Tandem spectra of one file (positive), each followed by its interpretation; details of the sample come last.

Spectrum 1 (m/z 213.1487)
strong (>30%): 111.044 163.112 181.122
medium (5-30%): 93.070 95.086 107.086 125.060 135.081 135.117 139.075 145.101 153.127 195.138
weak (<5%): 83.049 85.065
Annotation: Assigned ions: 181.122 C11H17O2+, 163.112 C11H15O+, 145.101 C11H13+, 135.117 C10H15+, 125.060 C7H9O2+, 111.044 C6H7O2+. Likely formula C12H20O3 ([M+H]+, ion C12H21O3+). Retention time: 9.9 min.

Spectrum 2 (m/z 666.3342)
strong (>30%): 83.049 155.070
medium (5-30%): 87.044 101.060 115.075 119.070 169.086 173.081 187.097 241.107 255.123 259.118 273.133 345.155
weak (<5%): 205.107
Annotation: Main product ions: 155.070 C8H11O3+, 83.049 C5H7O+. Likely formula C30H48O15 ([M+NH4]+, ion C30H52NO15+). Likely class: Carboxylic acids and derivatives. Retention time: 9.9 min.

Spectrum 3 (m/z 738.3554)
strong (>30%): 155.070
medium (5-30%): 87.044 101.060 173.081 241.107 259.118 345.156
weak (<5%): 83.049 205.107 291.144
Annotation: Assigned ions: 259.118 C12H19O6+, 155.070 C8H11O3+. Likely formula C33H52O17 ([M+NH4]+, ion C33H56NO17+). Likely class: Carboxylic acids and derivatives. Retention time: 9.9 min.

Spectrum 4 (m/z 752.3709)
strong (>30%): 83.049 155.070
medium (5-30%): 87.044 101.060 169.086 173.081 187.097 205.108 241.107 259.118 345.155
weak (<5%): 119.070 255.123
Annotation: Peaks explained: 259.118 C12H19O6+, 169.086 C9H13O3+, 155.070 C8H11O3+, 101.060 C5H9O2+, 87.044 C4H7O2+, 83.049 C5H7O+. Likely formula C34H54O17 ([M+NH4]+, ion C34H58NO17+). Likely class: Carboxylic acids and derivatives. Retention time: 10.1 min.
Possible structures for C34H54O17 [M+NH4]+ (probability): CCOC(=O)CC(C)OC(=O)CC(C)OC(=O)CC(C)OC(=O)CC(C)OC(=O)CC(C)OC(=O)CC(C)OC(=O)CC(C)OC(=O)CC(C)O (in silico): 0.10 | other: 0.90

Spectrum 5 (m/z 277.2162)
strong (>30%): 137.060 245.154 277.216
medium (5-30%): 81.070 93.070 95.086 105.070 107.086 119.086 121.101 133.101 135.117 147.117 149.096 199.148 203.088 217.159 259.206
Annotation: Composition C18H29O2+; not identified further. May be an in-source fragment. Retention time: 10.1 min.

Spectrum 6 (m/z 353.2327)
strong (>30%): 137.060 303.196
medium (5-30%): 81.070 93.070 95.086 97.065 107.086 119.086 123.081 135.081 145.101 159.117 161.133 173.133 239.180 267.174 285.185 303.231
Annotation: Likely formula C20H32O5 ([M+H]+, ion C20H33O5+). Retention time: 10.2 min.

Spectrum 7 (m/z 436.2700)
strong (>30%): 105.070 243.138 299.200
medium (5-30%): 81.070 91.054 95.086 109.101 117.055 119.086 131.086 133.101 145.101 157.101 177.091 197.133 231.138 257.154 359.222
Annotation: Peaks explained: 299.200 C20H27O2+, 243.138 C16H19O2+, 105.070 C8H9+. Likely formula C24H34O6 ([M+NH4]+, ion C24H38NO6+). Retention time: 10.3 min.

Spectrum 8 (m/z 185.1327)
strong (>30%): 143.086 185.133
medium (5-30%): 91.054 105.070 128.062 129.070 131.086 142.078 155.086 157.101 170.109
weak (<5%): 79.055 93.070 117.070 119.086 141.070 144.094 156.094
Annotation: Peaks explained: 157.101 C12H13+, 143.086 C11H11+, 129.070 C10H9+, 105.070 C8H9+. Composition C14H17+; not identified further. Retention time: 10.4 min.

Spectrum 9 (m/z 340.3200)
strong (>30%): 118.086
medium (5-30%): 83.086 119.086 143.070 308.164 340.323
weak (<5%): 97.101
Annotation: Fragments: 119.086 C9H11+, 118.086 C5H12NO2+, 97.101 C7H13+, 83.086 C6H11+. Composition C21H42NO2+; not identified further. Retention time: 10.5 min.

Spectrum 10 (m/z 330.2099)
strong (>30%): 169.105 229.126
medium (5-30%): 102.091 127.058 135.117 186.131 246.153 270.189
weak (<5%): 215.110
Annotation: Main product ions: 270.189 C15H28NOS+, 246.153 C12H24NO2S+, 229.126 C12H21O2S+, 169.105 C10H17S+. Likely formula C17H31NO3S ([M+H]+, ion C17H32NO3S+). Likely class: Carboxylic acids and derivatives. Retention time: 10.5 min.

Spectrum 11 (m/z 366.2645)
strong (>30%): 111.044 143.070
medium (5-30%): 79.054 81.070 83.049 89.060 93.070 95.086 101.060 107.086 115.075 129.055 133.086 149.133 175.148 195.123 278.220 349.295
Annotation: Fragment formulas: 143.070 C7H11O3+, 111.044 C6H7O2+, 83.049 C5H7O+. Ion formula probably C21H36NO4+. Retention time: 10.7 min.

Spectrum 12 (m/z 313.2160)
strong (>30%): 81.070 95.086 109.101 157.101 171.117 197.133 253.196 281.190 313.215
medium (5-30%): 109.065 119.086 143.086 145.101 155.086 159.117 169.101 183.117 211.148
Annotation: Assigned ions: 281.190 C20H25O+, 109.101 C8H13+. Composition C21H29O2+; not identified further. Retention time: 10.7 min.

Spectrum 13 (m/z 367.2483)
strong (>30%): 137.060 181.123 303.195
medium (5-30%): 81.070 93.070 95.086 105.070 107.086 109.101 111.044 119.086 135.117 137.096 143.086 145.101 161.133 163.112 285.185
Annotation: Main product ions: 303.195 C19H27O3+, 181.123 C11H17O2+, 137.060 C8H9O2+, 95.086 C7H11+. Composition C21H35O5+; not identified further. Retention time: 10.7 min.

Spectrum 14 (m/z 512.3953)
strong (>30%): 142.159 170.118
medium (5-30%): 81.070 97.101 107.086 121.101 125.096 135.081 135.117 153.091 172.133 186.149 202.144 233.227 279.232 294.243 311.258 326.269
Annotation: Peaks explained: 294.243 C18H32NO2+, 202.144 C10H20NO3+, 170.118 C9H16NO2+, 142.159 C9H20N+. Composition C29H54NO6+; not identified further. Retention time: 10.8 min.

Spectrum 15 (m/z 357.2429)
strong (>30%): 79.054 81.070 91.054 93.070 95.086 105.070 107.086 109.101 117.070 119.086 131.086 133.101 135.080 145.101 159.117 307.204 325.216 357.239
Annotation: Peaks explained: 325.216 C22H29O2+, 95.086 C7H11+, 93.070 C7H9+, 81.070 C6H9+. Composition C23H33O3+; not identified further. Retention time: 10.9 min.

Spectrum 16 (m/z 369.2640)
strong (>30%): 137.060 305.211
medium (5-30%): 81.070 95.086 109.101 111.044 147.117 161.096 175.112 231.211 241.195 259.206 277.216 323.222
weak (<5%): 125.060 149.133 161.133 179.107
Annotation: Composition C21H37O5+; not identified further. Retention time: 10.9 min.

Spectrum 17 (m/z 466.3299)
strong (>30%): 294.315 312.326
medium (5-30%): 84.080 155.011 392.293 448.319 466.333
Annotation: Assigned ions: 448.319 C23H47NO5P+, 392.293 C20H43NO4P+, 312.326 C20H42NO+, 294.315 C20H40N+, 155.011 C3H8O5P+. Likely formula C23H48NO6P ([M+H]+, ion C23H49NO6P+). Likely class: Glycerophospholipids. Retention time: 11.0 min.

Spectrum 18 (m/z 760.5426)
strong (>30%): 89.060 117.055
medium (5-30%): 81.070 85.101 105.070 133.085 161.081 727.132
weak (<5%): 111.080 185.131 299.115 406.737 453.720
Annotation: Peaks explained: 161.081 C7H13O4+, 133.085 C6H13O3+, 117.055 C5H9O3+, 89.060 C4H9O2+, 85.101 C6H13+, 81.070 C6H9+. Likely formula C37H74O14 ([M+NH4]+, ion C37H78NO14+). Likely class: Carboxylic acids and derivatives. Retention time: 11.0 min.
Possible structures for C37H74O14 [M+NH4]+ (probability): CCCCCCCCCCCCOCCOCCOCCOCCOCCOCCOCCOCCOCCOCCOCCOCC(=O)OC: 0.31 | other: 0.69

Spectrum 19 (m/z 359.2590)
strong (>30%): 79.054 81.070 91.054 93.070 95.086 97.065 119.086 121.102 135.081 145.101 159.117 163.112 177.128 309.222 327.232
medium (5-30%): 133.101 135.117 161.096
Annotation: Main product ions: 177.128 C12H17O+, 163.112 C11H15O+, 135.081 C9H11O+. Composition C23H35O3+; not identified further. Retention time: 11.2 min.

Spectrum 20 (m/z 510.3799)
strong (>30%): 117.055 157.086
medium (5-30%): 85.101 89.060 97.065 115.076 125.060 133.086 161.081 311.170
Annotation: Ion formula probably C29H52NO6+. This ion alone may not settle the call. Retention time: 11.2 min.

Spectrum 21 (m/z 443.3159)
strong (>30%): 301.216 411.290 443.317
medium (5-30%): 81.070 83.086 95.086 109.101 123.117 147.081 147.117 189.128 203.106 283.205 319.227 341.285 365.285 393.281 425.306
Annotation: Fragments: 411.290 C27H39O3+, 319.227 C20H31O3+, 301.216 C20H29O2+. Composition C28H43O4+; not identified further. Retention time: 11.3 min.

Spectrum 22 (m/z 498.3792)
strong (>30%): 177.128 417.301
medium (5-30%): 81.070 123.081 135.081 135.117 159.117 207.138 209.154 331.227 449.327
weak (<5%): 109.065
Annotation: Peaks explained: 449.327 C27H45O5+, 417.301 C26H41O4+, 177.128 C12H17O+, 135.081 C9H11O+. Likely formula C28H48O6 ([M+NH4]+, ion C28H52NO6+). Retention time: 11.3 min.

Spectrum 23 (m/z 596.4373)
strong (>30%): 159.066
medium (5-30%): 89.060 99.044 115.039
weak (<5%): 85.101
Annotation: Main product ions: 159.066 C7H11O4+, 115.039 C5H7O3+, 99.044 C5H7O2+, 89.060 C4H9O2+, 85.101 C6H13+. Likely formula C30H58O10 ([M+NH4]+, ion C30H62NO10+). Retention time: 11.3 min.
Possible structures for C30H58O10 [M+NH4]+ (probability): CCCCCCCCCCCCCOCCOCCOCCOCCOCCOCCOC(=O)CCC(=O)OC (in silico): 0.17 | other: 0.83

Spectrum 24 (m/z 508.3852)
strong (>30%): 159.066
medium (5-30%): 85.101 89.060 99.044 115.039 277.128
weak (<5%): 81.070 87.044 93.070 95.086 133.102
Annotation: Fragments: 159.066 C7H11O4+, 115.039 C5H7O3+, 99.044 C5H7O2+, 89.060 C4H9O2+. Likely formula C26H50O8 ([M+NH4]+, ion C26H54NO8+). Likely class: Carboxylic acids and derivatives. Retention time: 11.4 min.
Possible structures for C26H50O8 [M+NH4]+ (probability): CCCCCCCCCCCCCOCCOCCOCCOCCOC(=O)CCC(=O)OC (in silico): 0.19 | other: 0.81

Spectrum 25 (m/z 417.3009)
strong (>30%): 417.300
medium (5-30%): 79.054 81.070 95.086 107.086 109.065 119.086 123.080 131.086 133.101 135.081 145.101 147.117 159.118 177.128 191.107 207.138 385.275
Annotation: Fragment formulas: 385.275 C25H37O3+, 207.138 C13H19O2+, 135.081 C9H11O+, 119.086 C9H11+. Composition C26H41O4+; not identified further. Retention time: 11.5 min.

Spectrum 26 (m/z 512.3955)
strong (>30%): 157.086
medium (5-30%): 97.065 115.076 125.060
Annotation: Fragments: 157.086 C8H13O3+, 125.060 C7H9O2+, 115.076 C6H11O2+. Composition C29H54NO6+; not identified further. Retention time: 11.5 min.

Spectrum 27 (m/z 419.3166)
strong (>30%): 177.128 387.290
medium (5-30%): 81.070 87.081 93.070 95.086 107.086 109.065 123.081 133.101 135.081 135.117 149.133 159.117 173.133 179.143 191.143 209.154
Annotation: Fragments: 387.290 C25H39O3+, 177.128 C12H17O+. Composition C26H43O4+; not identified further. Retention time: 11.5 min.

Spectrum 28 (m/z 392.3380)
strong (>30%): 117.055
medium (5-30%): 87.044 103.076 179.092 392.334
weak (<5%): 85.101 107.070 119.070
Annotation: Fragments: 179.092 C7H15O5+, 117.055 C5H9O3+, 103.076 C5H11O2+, 87.044 C4H7O2+. Likely formula C21H42O5 ([M+NH4]+, ion C21H46NO5+). Retention time: 11.6 min.
Possible structures for C21H42O5 [M+NH4]+ (probability): CCCCCCCCCCCCCCOCCOCCOCC(=O)OC (in silico): 0.17 | other: 0.83

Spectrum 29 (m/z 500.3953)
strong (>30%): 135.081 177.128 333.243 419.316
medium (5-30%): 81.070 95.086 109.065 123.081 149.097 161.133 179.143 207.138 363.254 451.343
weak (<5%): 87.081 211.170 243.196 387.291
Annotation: Fragments: 419.316 C26H43O4+, 177.128 C12H17O+. Likely formula C28H50O6 ([M+NH4]+, ion C28H54NO6+). Retention time: 11.6 min.

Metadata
Source given for the study: environmental samples
MS platform: Q Exactive
Extract: solid-phase extraction (PPL)
Material: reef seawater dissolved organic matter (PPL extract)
Setting: coral reef, Moorea
Study: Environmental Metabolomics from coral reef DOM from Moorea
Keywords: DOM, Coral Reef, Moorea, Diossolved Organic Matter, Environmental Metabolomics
